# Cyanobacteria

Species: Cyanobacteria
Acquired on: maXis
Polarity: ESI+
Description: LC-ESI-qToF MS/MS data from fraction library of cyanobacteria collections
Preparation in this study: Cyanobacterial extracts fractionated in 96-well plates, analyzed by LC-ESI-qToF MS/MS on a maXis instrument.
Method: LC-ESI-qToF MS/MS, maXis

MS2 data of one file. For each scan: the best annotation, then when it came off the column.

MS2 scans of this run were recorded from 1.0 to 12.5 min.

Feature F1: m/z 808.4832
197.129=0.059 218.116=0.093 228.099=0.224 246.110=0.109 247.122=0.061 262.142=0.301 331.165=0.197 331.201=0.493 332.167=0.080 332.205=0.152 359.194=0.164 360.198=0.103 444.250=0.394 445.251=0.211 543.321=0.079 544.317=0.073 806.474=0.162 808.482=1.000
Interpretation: Peaks explained: 247.122 C17H15N2+, 228.099 C9H14N3O4+. C44H66N5O9+; most likely C44H65N5O9 as [M+H]+. No structure assigned. Class: Peptidomimetics. Retention 375 s.
Possible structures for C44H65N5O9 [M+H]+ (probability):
Viequeamide b, C#CCCCC1OC(=O)C(C(C)C)NC(=O)C(C)N(C)C(=O)C2CCCN2C(=O)C(Cc2ccccc2)OC(=O)C(C(C)C)N(C)C(=O)C(C(C)C)NC(=O)C1(C)C, p=0.12
none of these, p=0.88

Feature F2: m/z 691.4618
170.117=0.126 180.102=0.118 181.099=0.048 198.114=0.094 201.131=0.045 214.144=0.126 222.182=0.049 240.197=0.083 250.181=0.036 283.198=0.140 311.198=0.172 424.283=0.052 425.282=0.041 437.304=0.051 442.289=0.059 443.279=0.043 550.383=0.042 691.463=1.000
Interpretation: C37H63N4O8+; most likely C37H62N4O8 as [M+H]+. No structure assigned. Class: Peptidomimetics. This ion alone may not settle the call. Retention 434 s.

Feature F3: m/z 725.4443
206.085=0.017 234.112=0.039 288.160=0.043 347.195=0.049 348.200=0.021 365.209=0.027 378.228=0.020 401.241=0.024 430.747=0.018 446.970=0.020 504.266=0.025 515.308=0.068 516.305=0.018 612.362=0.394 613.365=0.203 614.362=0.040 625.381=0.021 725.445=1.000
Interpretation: C38H62N4NaO8+; most likely C38H62N4O8 as [M+Na]+. No structure assigned. Class: Peptidomimetics. Retention 415 s.
Possible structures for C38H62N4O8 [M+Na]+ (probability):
C#CCCCC1OC(=O)C(C(C)C)N(C)C(=O)C2CCCN2C(=O)C(C(C)CC)OC(=O)C(C(C)CC)N(C)C(=O)C(C(C)C)NC(=O)C1C (in silico), p=0.07
C#CCCCCC1OC(=O)C(C(C)C)N(C)C(=O)C2CCCN2C(=O)C(C(C)CC)OC(=O)C(C(C)C)N(C)C(=O)C(C(C)C)NC(=O)C1C (in silico), p=0.06
none of these, p=0.87

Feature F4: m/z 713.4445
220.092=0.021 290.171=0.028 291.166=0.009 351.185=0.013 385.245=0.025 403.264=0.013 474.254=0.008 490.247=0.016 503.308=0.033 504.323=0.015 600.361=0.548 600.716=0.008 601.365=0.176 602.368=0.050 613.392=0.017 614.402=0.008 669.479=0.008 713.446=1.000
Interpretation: C37H62N4NaO8+; most likely C37H62N4O8 as [M+Na]+. No structure assigned. Class: Peptidomimetics. Retention 433 s.
Possible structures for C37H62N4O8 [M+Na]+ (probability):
C=CCCCC1OC(=O)C(C(C)C)N(C)C(=O)C2CCCN2C(=O)C(C(C)C)OC(=O)C(C(C)CC)N(C)C(=O)C(C(C)C)NC(=O)C1C (in silico), p=0.10
none of these, p=0.90

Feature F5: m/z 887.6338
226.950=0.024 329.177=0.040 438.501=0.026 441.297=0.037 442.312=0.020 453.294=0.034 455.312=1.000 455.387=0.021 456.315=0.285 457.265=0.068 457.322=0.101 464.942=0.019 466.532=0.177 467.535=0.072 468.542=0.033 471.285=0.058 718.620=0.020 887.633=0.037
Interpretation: Ion formula C54H88NaO8+; adduct and structure open. Retention 661 s.
